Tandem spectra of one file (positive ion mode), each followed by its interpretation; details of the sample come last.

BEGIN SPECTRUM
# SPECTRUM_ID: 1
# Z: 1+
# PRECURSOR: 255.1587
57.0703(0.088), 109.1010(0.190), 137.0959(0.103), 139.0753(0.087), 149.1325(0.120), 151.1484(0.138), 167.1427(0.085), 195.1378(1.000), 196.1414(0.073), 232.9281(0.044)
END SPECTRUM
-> C14H23O4+; most likely C14H22O4 as [M+H]+. No structure assigned. tR 287 s.
Peaks: m/z 57.0703 C4H9+; m/z 109.1010 C8H13+; m/z 137.0959 C9H13O+; m/z 139.0753 C8H11O2+; m/z 149.1325 C11H17+; m/z 151.1484 C11H19+; m/z 167.1427 C11H19O+ (loss of C3H4O3); m/z 195.1378 C12H19O2+ (loss of C2H4O2)

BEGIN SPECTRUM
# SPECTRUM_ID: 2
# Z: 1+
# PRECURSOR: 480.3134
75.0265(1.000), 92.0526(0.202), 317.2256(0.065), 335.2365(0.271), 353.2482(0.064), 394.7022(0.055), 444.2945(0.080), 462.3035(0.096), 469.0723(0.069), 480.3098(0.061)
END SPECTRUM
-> Ion formula C27H46NO4S+; adduct and structure open. Likely class: Steroids and steroid derivatives. tR 289 s.
Peaks: m/z 75.0265 C3H7S+; m/z 92.0526 C3H10NS+; m/z 317.2256 C24H29+; m/z 335.2365 C24H31O+; m/z 353.2482 C24H33O2+; m/z 444.2945 C27H42NO2S+ (loss of 2 H2O); m/z 462.3035 C27H44NO3S+ (loss of H2O); m/z 480.3098 C27H46NO4S+ precursor

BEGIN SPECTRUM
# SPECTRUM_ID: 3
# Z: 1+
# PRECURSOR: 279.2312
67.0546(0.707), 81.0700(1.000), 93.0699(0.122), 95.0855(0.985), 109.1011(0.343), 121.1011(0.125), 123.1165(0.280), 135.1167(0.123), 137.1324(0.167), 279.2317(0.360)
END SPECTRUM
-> Ion formula C18H31O2+; adduct and structure open. Likely class: Fatty Acyls. tR 290 s.
Peaks: m/z 67.0546 C5H7+; m/z 81.0700 C6H9+; m/z 93.0699 C7H9+; m/z 95.0855 C7H11+; m/z 109.1011 C8H13+; m/z 121.1011 C9H13+; m/z 123.1165 C9H15+; m/z 135.1167 C10H15+; m/z 137.1324 C10H17+; m/z 279.2317 C18H31O2+ precursor

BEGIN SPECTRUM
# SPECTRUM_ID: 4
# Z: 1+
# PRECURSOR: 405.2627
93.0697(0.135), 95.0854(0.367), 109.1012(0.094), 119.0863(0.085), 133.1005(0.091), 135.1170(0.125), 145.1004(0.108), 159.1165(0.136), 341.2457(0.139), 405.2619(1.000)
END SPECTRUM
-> Ion formula C24H37O5+; adduct and structure open. Likely class: Steroids and steroid derivatives. tR 291 s.
Peaks: m/z 93.0697 C7H9+; m/z 95.0854 C7H11+; m/z 109.1012 C8H13+; m/z 119.0863 C9H11+; m/z 133.1005 C10H13+; m/z 135.1170 C10H15+; m/z 145.1004 C11H13+; m/z 159.1165 C12H15+; m/z 405.2619 C24H37O5+ precursor

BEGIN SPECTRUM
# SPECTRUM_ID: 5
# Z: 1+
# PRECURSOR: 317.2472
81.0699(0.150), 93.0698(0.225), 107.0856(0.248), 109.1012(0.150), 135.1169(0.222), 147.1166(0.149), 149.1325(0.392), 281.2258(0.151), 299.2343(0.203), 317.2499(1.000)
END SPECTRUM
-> Tentative: pregnenolone (C21H32O2, [M+H]+), CC(=O)C1CCC2C3CC=C4CC(O)CCC4(C)C3CCC12C, or a close isomer. tR 295 s.
Peaks: m/z 81.0699 C6H9+; m/z 93.0698 C7H9+; m/z 107.0856 C8H11+; m/z 109.1012 C8H13+; m/z 135.1169 C10H15+; m/z 147.1166 C11H15+; m/z 149.1325 C11H17+; m/z 281.2258 C21H29+ (loss of 2 H2O); m/z 317.2499 C21H33O2+ precursor

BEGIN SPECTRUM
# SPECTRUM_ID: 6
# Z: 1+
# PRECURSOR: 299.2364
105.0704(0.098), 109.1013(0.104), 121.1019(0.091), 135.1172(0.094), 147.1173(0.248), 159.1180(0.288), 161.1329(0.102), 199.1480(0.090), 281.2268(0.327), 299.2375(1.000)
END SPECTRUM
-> Ion formula C21H31O+; adduct and structure open. Likely class: Steroids and steroid derivatives. Possibly an in-source product of scan 5. tR 296 s.
Peaks: m/z 105.0704 C8H9+; m/z 109.1013 C8H13+; m/z 121.1019 C9H13+; m/z 135.1172 C10H15+; m/z 147.1173 C11H15+; m/z 161.1329 C12H17+; m/z 199.1480 C15H19+; m/z 281.2268 C21H29+ (loss of H2O); m/z 299.2375 C21H31O+ precursor

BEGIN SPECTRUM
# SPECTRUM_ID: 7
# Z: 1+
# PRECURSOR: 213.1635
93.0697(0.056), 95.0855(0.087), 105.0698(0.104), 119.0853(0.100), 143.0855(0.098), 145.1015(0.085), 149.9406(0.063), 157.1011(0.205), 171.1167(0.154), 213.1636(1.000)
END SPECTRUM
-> Ion formula C16H21+; adduct and structure open. tR 297 s.
Peaks: m/z 93.0697 C7H9+; m/z 95.0855 C7H11+; m/z 105.0698 C8H9+; m/z 119.0853 C9H11+ (loss of C7H10); m/z 143.0855 C11H11+ (loss of C5H10); m/z 145.1015 C11H13+ (loss of C5H8); m/z 157.1011 C12H13+ (loss of C4H8); m/z 171.1167 C13H15+ (loss of C3H6); m/z 213.1636 C16H21+ precursor

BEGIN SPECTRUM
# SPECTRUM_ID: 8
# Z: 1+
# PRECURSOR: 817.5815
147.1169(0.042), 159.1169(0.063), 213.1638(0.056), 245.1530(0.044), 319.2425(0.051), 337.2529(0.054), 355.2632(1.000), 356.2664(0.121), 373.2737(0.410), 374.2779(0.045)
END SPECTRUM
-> Ion formula C48H81O10+; adduct and structure open. tR 298 s.
Peaks: m/z 147.1169 C11H15+; m/z 159.1169 C12H15+; m/z 213.1638 C16H21+; m/z 245.1530 C16H21O2+; m/z 319.2425 C24H31+; m/z 337.2529 C24H33O+; m/z 355.2632 C24H35O2+; m/z 373.2737 C24H37O3+
Structure candidates for C24H40O5 [2M+H]+, most likely first: 0.30 Muricholic acid, CC(CCC(=O)O)C1CCC2C3C(O)C(O)C4CC(O)CCC4(C)C3CCC12C; 0.70 not listed

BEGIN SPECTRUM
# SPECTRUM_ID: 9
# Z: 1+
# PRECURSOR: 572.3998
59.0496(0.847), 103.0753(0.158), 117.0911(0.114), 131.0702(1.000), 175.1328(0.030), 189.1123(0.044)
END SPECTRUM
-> C27H58NO11+; most likely C27H54O11 as [M+NH4]+. No structure assigned. tR 299 s.
Peaks: m/z 59.0496 C3H7O+; m/z 103.0753 C5H11O2+; m/z 117.0911 C6H13O2+; m/z 131.0702 C6H11O3+; m/z 189.1123 C9H17O4+
Structure candidates for C27H54O11 [M+NH4]+, most likely first: 0.10 CC(O)COC(C)COC(C)COC(C)COC(C)COC(C)COC(C)COC(C)COC(C)C(=O)O (in silico); 0.08 CC(O)COC(C)COC(C)COC(C)C(=O)OC(C)COC(C)COC(C)COC(C)COC(C)CO; 0.07 CC(O)COC(C)COC(C)COC(C)COC(C)COC(C)COC(C)COC(C)COCCC(=O)O; 0.75 not listed

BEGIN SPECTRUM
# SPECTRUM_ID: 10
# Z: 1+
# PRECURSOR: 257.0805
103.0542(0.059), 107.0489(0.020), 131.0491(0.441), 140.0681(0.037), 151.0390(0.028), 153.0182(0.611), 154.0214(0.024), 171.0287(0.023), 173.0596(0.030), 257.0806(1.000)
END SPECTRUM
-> Level 2: Pinocembrin | C15H12O4 | [M+H]+ | O=C1CC(c2ccccc2)Oc2cc(O)cc(O)c21 No standard was run, so an isomer is possible. Belongs to Phenylpropanoids and polyketides > Flavonoids. tR 302 s.
Peaks: m/z 103.0542 C8H7+; m/z 107.0489 C7H7O+; m/z 131.0491 C9H7O+; m/z 151.0390 C8H7O3+; m/z 153.0182 C7H5O4+; m/z 173.0596 C11H9O2+ (loss of C4H4O2); m/z 257.0806 C15H13O4+ precursor

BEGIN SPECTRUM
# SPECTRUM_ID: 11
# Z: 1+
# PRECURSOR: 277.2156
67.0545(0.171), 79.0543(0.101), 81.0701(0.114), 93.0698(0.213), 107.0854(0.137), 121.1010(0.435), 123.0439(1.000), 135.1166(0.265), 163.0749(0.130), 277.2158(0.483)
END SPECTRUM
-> Ion formula C18H29O2+; adduct and structure open. tR 303 s.
Peaks: m/z 67.0545 C5H7+; m/z 79.0543 C6H7+; m/z 81.0701 C6H9+; m/z 93.0698 C7H9+; m/z 107.0854 C8H11+; m/z 121.1010 C9H13+; m/z 123.0439 C7H7O2+; m/z 135.1166 C10H15+; m/z 163.0749 C10H11O2+; m/z 277.2158 C18H29O2+ precursor

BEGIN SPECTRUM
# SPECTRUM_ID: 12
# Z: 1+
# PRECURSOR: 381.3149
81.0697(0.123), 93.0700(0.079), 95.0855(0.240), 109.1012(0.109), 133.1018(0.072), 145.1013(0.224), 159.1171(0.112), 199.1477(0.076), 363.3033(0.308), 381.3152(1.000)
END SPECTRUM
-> Ion formula C27H41O+; adduct and structure open. tR 304 s.
Peaks: m/z 81.0697 C6H9+; m/z 93.0700 C7H9+; m/z 95.0855 C7H11+; m/z 109.1012 C8H13+; m/z 133.1018 C10H13+; m/z 145.1013 C11H13+; m/z 159.1171 C12H15+; m/z 199.1477 C15H19+; m/z 363.3033 C27H39+ (loss of H2O); m/z 381.3152 C27H41O+ precursor

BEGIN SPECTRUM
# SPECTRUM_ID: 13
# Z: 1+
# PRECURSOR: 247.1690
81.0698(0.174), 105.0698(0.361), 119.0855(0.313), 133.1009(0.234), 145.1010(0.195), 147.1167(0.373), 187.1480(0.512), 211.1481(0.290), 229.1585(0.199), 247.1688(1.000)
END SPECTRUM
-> Ion formula C16H23O2+; adduct and structure open. tR 305 s.
Peaks: m/z 81.0698 C6H9+; m/z 105.0698 C8H9+; m/z 119.0855 C9H11+; m/z 133.1009 C10H13+; m/z 145.1010 C11H13+; m/z 147.1167 C11H15+; m/z 187.1480 C14H19+ (loss of C2H4O2); m/z 211.1481 C16H19+ (loss of 2 H2O); m/z 229.1585 C16H21O+ (loss of H2O); m/z 247.1688 C16H23O2+ precursor

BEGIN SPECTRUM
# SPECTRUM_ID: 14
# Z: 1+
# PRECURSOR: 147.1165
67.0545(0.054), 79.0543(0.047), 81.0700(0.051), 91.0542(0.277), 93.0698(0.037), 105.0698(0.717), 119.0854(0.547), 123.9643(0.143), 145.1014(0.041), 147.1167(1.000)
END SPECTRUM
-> Ion formula C11H15+; adduct and structure open. tR 307 s.
Peaks: m/z 67.0545 C5H7+ (loss of C6H8); m/z 79.0543 C6H7+ (loss of C5H8); m/z 81.0700 C6H9+ (loss of C5H6); m/z 91.0542 C7H7+ (loss of C4H8); m/z 93.0698 C7H9+ (loss of C4H6); m/z 105.0698 C8H9+ (loss of C3H6); m/z 119.0854 C9H11+ (loss of C2H4); m/z 147.1167 C11H15+ precursor

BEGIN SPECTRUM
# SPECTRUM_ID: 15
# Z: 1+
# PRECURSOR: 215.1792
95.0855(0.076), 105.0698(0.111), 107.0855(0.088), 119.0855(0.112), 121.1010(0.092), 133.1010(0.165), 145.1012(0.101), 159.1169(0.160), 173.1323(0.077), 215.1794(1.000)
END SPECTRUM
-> Ion formula C16H23+; adduct and structure open. tR 308 s.
Peaks: m/z 95.0855 C7H11+; m/z 105.0698 C8H9+; m/z 107.0855 C8H11+; m/z 119.0855 C9H11+ (loss of C7H12); m/z 121.1010 C9H13+ (loss of C7H10); m/z 133.1010 C10H13+ (loss of C6H10); m/z 145.1012 C11H13+ (loss of C5H10); m/z 159.1169 C12H15+ (loss of C4H8); m/z 173.1323 C13H17+ (loss of C3H6); m/z 215.1794 C16H23+ precursor

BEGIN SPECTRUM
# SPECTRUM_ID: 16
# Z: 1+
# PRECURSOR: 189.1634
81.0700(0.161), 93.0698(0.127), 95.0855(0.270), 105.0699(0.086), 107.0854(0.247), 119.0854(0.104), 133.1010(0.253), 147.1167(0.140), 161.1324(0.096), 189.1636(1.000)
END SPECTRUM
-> Ion formula C14H21+; adduct and structure open. tR 308 s.
Peaks: m/z 81.0700 C6H9+; m/z 93.0698 C7H9+ (loss of C7H12); m/z 95.0855 C7H11+ (loss of C7H10); m/z 105.0699 C8H9+ (loss of C6H12); m/z 107.0854 C8H11+ (loss of C6H10); m/z 119.0854 C9H11+ (loss of C5H10); m/z 133.1010 C10H13+ (loss of C4H8); m/z 147.1167 C11H15+ (loss of C3H6); m/z 161.1324 C12H17+ (loss of C2H4); m/z 189.1636 C14H21+ precursor

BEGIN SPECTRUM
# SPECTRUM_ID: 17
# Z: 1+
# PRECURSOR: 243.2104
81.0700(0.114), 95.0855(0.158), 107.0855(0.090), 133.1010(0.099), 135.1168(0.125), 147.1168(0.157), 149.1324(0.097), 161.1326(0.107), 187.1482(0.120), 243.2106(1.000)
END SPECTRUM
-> Ion formula C18H27+; adduct and structure open. tR 308 s.
Peaks: m/z 81.0700 C6H9+; m/z 95.0855 C7H11+; m/z 107.0855 C8H11+; m/z 133.1010 C10H13+; m/z 135.1168 C10H15+; m/z 147.1168 C11H15+ (loss of C7H12); m/z 149.1324 C11H17+ (loss of C7H10); m/z 161.1326 C12H17+ (loss of C6H10); m/z 187.1482 C14H19+ (loss of C4H8); m/z 243.2106 C18H27+ precursor

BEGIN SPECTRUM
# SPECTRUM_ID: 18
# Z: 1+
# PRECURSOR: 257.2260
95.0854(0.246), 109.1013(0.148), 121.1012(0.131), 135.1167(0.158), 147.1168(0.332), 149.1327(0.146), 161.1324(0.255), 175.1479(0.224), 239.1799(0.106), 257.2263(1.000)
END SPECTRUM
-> Ion formula C19H29+; adduct and structure open. Likely class: Steroids and steroid derivatives. tR 308 s.
Peaks: m/z 95.0854 C7H11+; m/z 109.1013 C8H13+; m/z 121.1012 C9H13+; m/z 135.1167 C10H15+; m/z 147.1168 C11H15+; m/z 149.1327 C11H17+; m/z 161.1324 C12H17+ (loss of C7H12); m/z 175.1479 C13H19+ (loss of C6H10); m/z 257.2263 C19H29+ precursor
Structure candidates, most likely first: 0.14 Androstane-3,17-diol, CC12CCC3C(CCC4CC(O)CCC43C)C1CCC2O as [M+H-2H2O]+; 0.09 CC12CCCC1C1CC=C3CC(O)CCC3(C)C1CC2 as [M+H-H2O]+; 0.09 CC12CCCC=C1CCC1C2CCC2(C)C(O)CCC12 as [M+H-H2O]+; 0.68 not listed

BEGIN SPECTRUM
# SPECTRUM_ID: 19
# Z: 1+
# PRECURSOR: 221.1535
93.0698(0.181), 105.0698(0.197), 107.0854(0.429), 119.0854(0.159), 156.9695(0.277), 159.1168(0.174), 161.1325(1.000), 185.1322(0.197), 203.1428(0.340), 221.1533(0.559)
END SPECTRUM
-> Ion formula C14H21O2+; adduct and structure open. tR 310 s.
Peaks: m/z 93.0698 C7H9+; m/z 105.0698 C8H9+; m/z 107.0854 C8H11+; m/z 119.0854 C9H11+; m/z 159.1168 C12H15+ (loss of C2H6O2); m/z 161.1325 C12H17+ (loss of C2H4O2); m/z 185.1322 C14H17+ (loss of 2 H2O); m/z 203.1428 C14H19O+ (loss of H2O); m/z 221.1533 C14H21O2+ precursor

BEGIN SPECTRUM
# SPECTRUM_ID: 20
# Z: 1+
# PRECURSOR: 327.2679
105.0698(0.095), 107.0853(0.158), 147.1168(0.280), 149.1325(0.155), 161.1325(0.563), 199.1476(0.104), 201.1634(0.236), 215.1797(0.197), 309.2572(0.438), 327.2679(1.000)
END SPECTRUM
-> Ion formula C23H35O+; adduct and structure open. tR 313 s.
Peaks: m/z 105.0698 C8H9+; m/z 107.0853 C8H11+; m/z 147.1168 C11H15+; m/z 149.1325 C11H17+; m/z 161.1325 C12H17+; m/z 199.1476 C15H19+; m/z 201.1634 C15H21+; m/z 215.1797 C16H23+; m/z 309.2572 C23H33+ (loss of H2O); m/z 327.2679 C23H35O+ precursor
Structure candidates for C23H34O [M+H]+, most likely first: 0.07 C=C1C=CCC23CCC4C(CCC5CC(O)CCC54C)C2CCC13; 0.06 C#CC(C)C1CCC2C3CC=C4CC(O)CCC4(C)C3CCC12C; 0.03 CC1CC(O)CC2CCC3=C4CCC5CCCCC5C4=CCC3C12; 0.84 not listed

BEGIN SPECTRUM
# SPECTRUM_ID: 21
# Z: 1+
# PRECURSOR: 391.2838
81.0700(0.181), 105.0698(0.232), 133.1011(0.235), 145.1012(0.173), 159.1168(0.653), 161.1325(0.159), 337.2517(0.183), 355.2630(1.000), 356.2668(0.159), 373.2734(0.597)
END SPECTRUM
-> C24H39O4+; most likely C24H38O4 as [M+H]+. No structure assigned. Likely class: Steroids and steroid derivatives. tR 314 s.
Peaks: m/z 81.0700 C6H9+; m/z 105.0698 C8H9+; m/z 133.1011 C10H13+; m/z 145.1012 C11H13+; m/z 159.1168 C12H15+; m/z 161.1325 C12H17+; m/z 337.2517 C24H33O+ (loss of 3 H2O); m/z 355.2630 C24H35O2+ (loss of 2 H2O); m/z 373.2734 C24H37O3+ (loss of H2O)
Structure candidates for C24H38O4 [M+H]+, most likely first: 0.09 CC(CCC(=O)O)C1CCC2C3CC(=O)C4CC(O)CCC4(C)C3CCC12C; 0.05 3beta,7beta-Dihydroxychol-5-en-24-oic Acid, CC(CCC(=O)O)C1CCC2C3C(O)C=C4CC(O)CCC4(C)C3CCC12C; 0.86 not listed

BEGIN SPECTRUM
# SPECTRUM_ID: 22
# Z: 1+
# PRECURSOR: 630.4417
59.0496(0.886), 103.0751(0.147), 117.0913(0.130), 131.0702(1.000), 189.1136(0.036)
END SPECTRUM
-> C30H64NO12+; most likely C30H60O12 as [M+NH4]+. No structure assigned. tR 316 s.
Peaks: m/z 59.0496 C3H7O+; m/z 103.0751 C5H11O2+; m/z 117.0913 C6H13O2+; m/z 131.0702 C6H11O3+
Structure candidates for C30H60O12 [M+NH4]+, most likely first: 0.11 CC(O)COC(C)COC(C)COC(C)COC(C)COC(C)COC(C)COC(C)COC(C)COC(C)C(=O)O (in silico); 0.04 CC(O)COC(C)COC(C)COC(C)COC(C)COC(C)COC(C)COC(C)COC(C)COCCC(=O)O; 0.85 not listed

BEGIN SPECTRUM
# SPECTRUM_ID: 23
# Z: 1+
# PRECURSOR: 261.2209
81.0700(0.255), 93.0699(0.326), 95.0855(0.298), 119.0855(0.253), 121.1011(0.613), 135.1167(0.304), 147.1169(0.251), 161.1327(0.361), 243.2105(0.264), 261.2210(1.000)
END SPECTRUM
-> Ion formula C18H29O+; adduct and structure open. tR 320 s.
Peaks: m/z 81.0700 C6H9+; m/z 93.0699 C7H9+; m/z 95.0855 C7H11+; m/z 119.0855 C9H11+; m/z 121.1011 C9H13+; m/z 135.1167 C10H15+; m/z 147.1169 C11H15+; m/z 161.1327 C12H17+; m/z 243.2105 C18H27+ (loss of H2O); m/z 261.2210 C18H29O+ precursor

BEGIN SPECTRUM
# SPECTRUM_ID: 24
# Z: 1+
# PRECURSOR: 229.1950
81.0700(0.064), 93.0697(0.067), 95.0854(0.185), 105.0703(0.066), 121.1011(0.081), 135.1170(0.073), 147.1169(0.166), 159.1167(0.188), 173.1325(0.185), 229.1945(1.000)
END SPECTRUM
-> Ion formula C17H25+; adduct and structure open. tR 322 s.
Peaks: m/z 81.0700 C6H9+; m/z 93.0697 C7H9+; m/z 95.0854 C7H11+; m/z 105.0703 C8H9+; m/z 121.1011 C9H13+; m/z 135.1170 C10H15+ (loss of C7H10); m/z 147.1169 C11H15+ (loss of C6H10); m/z 159.1167 C12H15+ (loss of C5H10); m/z 173.1325 C13H17+ (loss of C4H8); m/z 229.1945 C17H25+ precursor

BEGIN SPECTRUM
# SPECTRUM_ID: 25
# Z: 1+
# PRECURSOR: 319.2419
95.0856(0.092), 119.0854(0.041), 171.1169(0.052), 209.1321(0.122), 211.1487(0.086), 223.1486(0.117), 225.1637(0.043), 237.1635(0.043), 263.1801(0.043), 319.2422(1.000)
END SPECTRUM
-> Ion formula C24H31+; adduct and structure open. tR 325 s.
Peaks: m/z 95.0856 C7H11+; m/z 119.0854 C9H11+; m/z 171.1169 C13H15+; m/z 209.1321 C16H17+; m/z 211.1487 C16H19+; m/z 223.1486 C17H19+ (loss of C7H12); m/z 225.1637 C17H21+ (loss of C7H10); m/z 237.1635 C18H21+ (loss of C6H10); m/z 263.1801 C20H23+ (loss of C4H8); m/z 319.2422 C24H31+ precursor

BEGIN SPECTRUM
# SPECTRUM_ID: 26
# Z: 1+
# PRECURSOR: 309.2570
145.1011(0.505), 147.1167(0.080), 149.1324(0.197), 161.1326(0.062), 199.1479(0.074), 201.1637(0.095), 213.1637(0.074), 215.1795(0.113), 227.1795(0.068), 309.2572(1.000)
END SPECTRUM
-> Ion formula C23H33+; adduct and structure open. Possibly formed in the source. tR 325 s.
Peaks: m/z 145.1011 C11H13+; m/z 147.1167 C11H15+; m/z 149.1324 C11H17+; m/z 161.1326 C12H17+; m/z 199.1479 C15H19+; m/z 201.1637 C15H21+; m/z 213.1637 C16H21+ (loss of C7H12); m/z 215.1795 C16H23+ (loss of C7H10); m/z 227.1795 C17H23+ (loss of C6H10); m/z 309.2572 C23H33+ precursor

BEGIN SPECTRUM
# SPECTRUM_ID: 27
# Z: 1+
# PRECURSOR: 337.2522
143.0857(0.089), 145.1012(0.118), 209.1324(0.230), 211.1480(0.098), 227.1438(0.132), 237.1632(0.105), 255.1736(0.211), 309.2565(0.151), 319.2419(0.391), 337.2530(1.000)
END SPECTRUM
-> Ion formula C24H33O+; adduct and structure open. tR 326 s.
Peaks: m/z 143.0857 C11H11+; m/z 145.1012 C11H13+; m/z 209.1324 C16H17+; m/z 211.1480 C16H19+; m/z 227.1438 C16H19O+; m/z 237.1632 C18H21+; m/z 255.1736 C18H23O+ (loss of C6H10); m/z 309.2565 C23H33+ (loss of CO); m/z 319.2419 C24H31+ (loss of H2O); m/z 337.2530 C24H33O+ precursor

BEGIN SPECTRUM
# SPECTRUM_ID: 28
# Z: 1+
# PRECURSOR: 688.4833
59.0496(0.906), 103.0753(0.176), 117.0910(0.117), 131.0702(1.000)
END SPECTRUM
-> C33H70NO13+; most likely C33H66O13 as [M+NH4]+. No structure assigned. Likely class: Organooxygen compounds. tR 335 s.
Peaks: m/z 59.0496 C3H7O+; m/z 103.0753 C5H11O2+; m/z 117.0910 C6H13O2+; m/z 131.0702 C6H11O3+
Structure candidates for C33H66O13 [M+NH4]+, most likely first: 0.10 CC(O)COC(C)COC(C)COC(C)COC(C)COC(C)COC(C)COC(C)COC(C)COC(C)COC(C)C(=O)O (in silico); 0.08 CC(O)COC(C)COC(C)COC(C)COC(C)COC(C)COC(C)COC(C)COC(C)COC(C)COCCC(=O)O; 0.82 not listed

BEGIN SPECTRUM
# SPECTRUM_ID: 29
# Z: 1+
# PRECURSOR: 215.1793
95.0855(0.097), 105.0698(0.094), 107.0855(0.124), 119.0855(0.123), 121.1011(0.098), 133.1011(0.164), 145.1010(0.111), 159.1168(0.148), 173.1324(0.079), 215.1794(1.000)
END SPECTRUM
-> Ion formula C16H23+; adduct and structure open. tR 343 s.
Peaks: m/z 95.0855 C7H11+; m/z 105.0698 C8H9+; m/z 107.0855 C8H11+; m/z 119.0855 C9H11+ (loss of C7H12); m/z 121.1011 C9H13+ (loss of C7H10); m/z 133.1011 C10H13+ (loss of C6H10); m/z 145.1010 C11H13+ (loss of C5H10); m/z 159.1168 C12H15+ (loss of C4H8); m/z 173.1324 C13H17+ (loss of C3H6); m/z 215.1794 C16H23+ precursor

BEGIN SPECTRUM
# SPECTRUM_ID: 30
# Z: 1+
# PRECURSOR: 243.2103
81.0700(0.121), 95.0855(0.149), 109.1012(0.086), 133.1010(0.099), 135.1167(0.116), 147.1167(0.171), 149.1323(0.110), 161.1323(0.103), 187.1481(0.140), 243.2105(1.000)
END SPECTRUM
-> Ion formula C18H27+; adduct and structure open. tR 344 s.
Peaks: m/z 81.0700 C6H9+; m/z 95.0855 C7H11+; m/z 109.1012 C8H13+; m/z 133.1010 C10H13+; m/z 135.1167 C10H15+; m/z 147.1167 C11H15+ (loss of C7H12); m/z 149.1323 C11H17+ (loss of C7H10); m/z 161.1323 C12H17+ (loss of C6H10); m/z 187.1481 C14H19+ (loss of C4H8); m/z 243.2105 C18H27+ precursor

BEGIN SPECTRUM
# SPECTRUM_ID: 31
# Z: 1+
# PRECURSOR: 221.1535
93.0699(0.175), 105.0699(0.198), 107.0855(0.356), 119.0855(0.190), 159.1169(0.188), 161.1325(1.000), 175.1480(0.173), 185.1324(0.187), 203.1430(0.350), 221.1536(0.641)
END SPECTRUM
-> Ion formula C14H21O2+; adduct and structure open. tR 344 s.
Peaks: m/z 93.0699 C7H9+; m/z 105.0699 C8H9+; m/z 107.0855 C8H11+; m/z 119.0855 C9H11+; m/z 159.1169 C12H15+ (loss of C2H6O2); m/z 161.1325 C12H17+ (loss of C2H4O2); m/z 175.1480 C13H19+ (loss of CH2O2); m/z 185.1324 C14H17+ (loss of 2 H2O); m/z 203.1430 C14H19O+ (loss of H2O); m/z 221.1536 C14H21O2+ precursor

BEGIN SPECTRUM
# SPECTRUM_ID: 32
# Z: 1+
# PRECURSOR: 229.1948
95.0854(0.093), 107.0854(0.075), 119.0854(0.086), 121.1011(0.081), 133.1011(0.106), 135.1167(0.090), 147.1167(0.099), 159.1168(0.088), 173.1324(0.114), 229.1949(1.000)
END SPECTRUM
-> Ion formula C17H25+; adduct and structure open. tR 344 s.
Peaks: m/z 95.0854 C7H11+; m/z 107.0854 C8H11+; m/z 119.0854 C9H11+; m/z 121.1011 C9H13+; m/z 133.1011 C10H13+ (loss of C7H12); m/z 135.1167 C10H15+ (loss of C7H10); m/z 147.1167 C11H15+ (loss of C6H10); m/z 159.1168 C12H15+ (loss of C5H10); m/z 173.1324 C13H17+ (loss of C4H8); m/z 229.1949 C17H25+ precursor

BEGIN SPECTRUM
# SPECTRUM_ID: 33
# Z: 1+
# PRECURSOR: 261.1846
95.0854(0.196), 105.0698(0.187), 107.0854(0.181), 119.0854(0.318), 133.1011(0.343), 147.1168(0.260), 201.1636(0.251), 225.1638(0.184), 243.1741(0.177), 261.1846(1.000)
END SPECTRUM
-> Ion formula C17H25O2+; adduct and structure open. Possibly formed in the source. tR 344 s.
Peaks: m/z 95.0854 C7H11+; m/z 105.0698 C8H9+; m/z 107.0854 C8H11+; m/z 119.0854 C9H11+; m/z 133.1011 C10H13+; m/z 147.1168 C11H15+; m/z 201.1636 C15H21+ (loss of C2H4O2); m/z 225.1638 C17H21+ (loss of 2 H2O); m/z 243.1741 C17H23O+ (loss of H2O); m/z 261.1846 C17H25O2+ precursor

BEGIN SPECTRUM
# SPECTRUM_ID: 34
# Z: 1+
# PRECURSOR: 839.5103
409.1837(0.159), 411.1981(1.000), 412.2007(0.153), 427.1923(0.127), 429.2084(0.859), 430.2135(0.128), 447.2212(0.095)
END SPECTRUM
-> No confident match or formula. tR 345 s.

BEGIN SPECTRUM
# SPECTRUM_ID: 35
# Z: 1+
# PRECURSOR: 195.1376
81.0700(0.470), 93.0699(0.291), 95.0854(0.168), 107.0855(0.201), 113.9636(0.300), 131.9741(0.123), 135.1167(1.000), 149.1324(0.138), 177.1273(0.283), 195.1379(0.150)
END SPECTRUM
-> Ion formula C12H19O2+; adduct and structure open. Likely class: Lactones. tR 345 s.
Peaks: m/z 81.0700 C6H9+; m/z 93.0699 C7H9+; m/z 95.0854 C7H11+; m/z 107.0855 C8H11+ (loss of C4H8O2); m/z 135.1167 C10H15+ (loss of C2H4O2); m/z 149.1324 C11H17+ (loss of CH2O2); m/z 177.1273 C12H17O+ (loss of H2O); m/z 195.1379 C12H19O2+ precursor

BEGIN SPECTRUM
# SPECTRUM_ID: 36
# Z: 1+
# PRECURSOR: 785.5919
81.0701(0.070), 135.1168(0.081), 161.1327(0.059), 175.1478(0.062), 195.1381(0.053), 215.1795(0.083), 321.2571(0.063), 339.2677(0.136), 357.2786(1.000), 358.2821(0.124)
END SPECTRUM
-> Ion formula C48H81O8+; adduct and structure open. Likely class: Steroids and steroid derivatives. tR 346 s.
Peaks: m/z 81.0701 C6H9+; m/z 135.1168 C10H15+; m/z 161.1327 C12H17+; m/z 175.1478 C13H19+; m/z 195.1381 C12H19O2+; m/z 215.1795 C16H23+; m/z 321.2571 C24H33+; m/z 339.2677 C24H35O+; m/z 357.2786 C24H37O2+
Structure candidates for C24H40O4 [2M+H]+, most likely first: 0.30 Deoxycholic acid, CC(CCC(=O)O)C1CCC2C3CCC4CC(O)CCC4(C)C3CC(O)C12C; 0.13 ChenoDeoxyCholic acid, CC(CCC(=O)O)C1CCC2C3C(O)CC4CC(O)CCC4(C)C3CCC12C; 0.05 Hyodeoxycholic acid, CC(CCC(=O)O)C1CCC2C3CC(O)C4CC(O)CCC4(C)C3CCC12C; 0.04 CC(CCC(=O)O)C1CCC2C3CCC4CC(O)CCC4(C)C3C(O)CC12C; 0.03 1beta,3alpha-Dihydroxy-5beta-cholan-24-oic Acid, CC(CCC(=O)O)C1CCC2C3CCC4CC(O)CC(O)C4(C)C3CCC12C; 0.45 not listed

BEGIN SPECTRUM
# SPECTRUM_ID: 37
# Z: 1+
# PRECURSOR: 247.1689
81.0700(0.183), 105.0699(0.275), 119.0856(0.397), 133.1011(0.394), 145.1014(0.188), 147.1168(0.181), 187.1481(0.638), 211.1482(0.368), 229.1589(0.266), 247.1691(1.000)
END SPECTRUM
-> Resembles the [M+H-H2O]+ spectrum of 7-methylidene-10-oxo-4-propan-2-ylundec-5-enoic acid (C=C(C=CC(CCC(=O)O)C(C)C)CCC(C)=O, m/z 235.1693); the precursor differs by +C. Ion formula C16H23O2+. The link is tentative. tR 346 s.
Peaks: m/z 81.0700 C6H9+; m/z 105.0699 C8H9+; m/z 119.0856 C9H11+; m/z 133.1011 C10H13+; m/z 145.1014 C11H13+; m/z 147.1168 C11H15+; m/z 187.1481 C14H19+ (loss of C2H4O2); m/z 211.1482 C16H19+ (loss of 2 H2O); m/z 229.1589 C16H21O+ (loss of H2O); m/z 247.1691 C16H23O2+ precursor

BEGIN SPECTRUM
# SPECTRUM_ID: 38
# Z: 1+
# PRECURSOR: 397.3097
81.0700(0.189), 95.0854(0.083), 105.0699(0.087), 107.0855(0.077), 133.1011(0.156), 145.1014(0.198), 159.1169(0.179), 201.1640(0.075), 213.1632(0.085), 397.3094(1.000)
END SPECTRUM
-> Ion formula C27H41O2+; adduct and structure open. Likely class: Steroids and steroid derivatives. tR 349 s.
Peaks: m/z 81.0700 C6H9+; m/z 95.0854 C7H11+; m/z 105.0699 C8H9+; m/z 107.0855 C8H11+; m/z 133.1011 C10H13+; m/z 145.1014 C11H13+; m/z 159.1169 C12H15+; m/z 201.1640 C15H21+; m/z 213.1632 C16H21+; m/z 397.3094 C27H41O2+ precursor
Structure candidates, most likely first: 0.22 3beta,7alpha-Dihydroxy-5-cholestenoate, CC(CCCC(C)C1CCC2C3C(O)C=C4CC(O)CCC4(C)C3CCC12C)C(=O)O as [M+H-2H2O]+; 0.04 CC(CCCC(C)C1CCC2C3C=CC4=CC(O)CCC4(C)C3CCC12C)C(=O)O as [M+H-H2O]+; 0.04 3beta,4beta-dihydroxycholest-5-en-26-oate, CC(CCCC(C)C1CCC2C3CC=C4C(O)C(O)CCC4(C)C3CCC12C)C(=O)O as [M+H-2H2O]+; 0.70 not listed

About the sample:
Source: Rattus
Instrument: Q Exactive
Preparation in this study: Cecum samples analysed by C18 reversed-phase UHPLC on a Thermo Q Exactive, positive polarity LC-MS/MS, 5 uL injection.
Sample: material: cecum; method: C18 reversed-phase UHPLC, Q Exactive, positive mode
Title: SEED - Rat Cecum
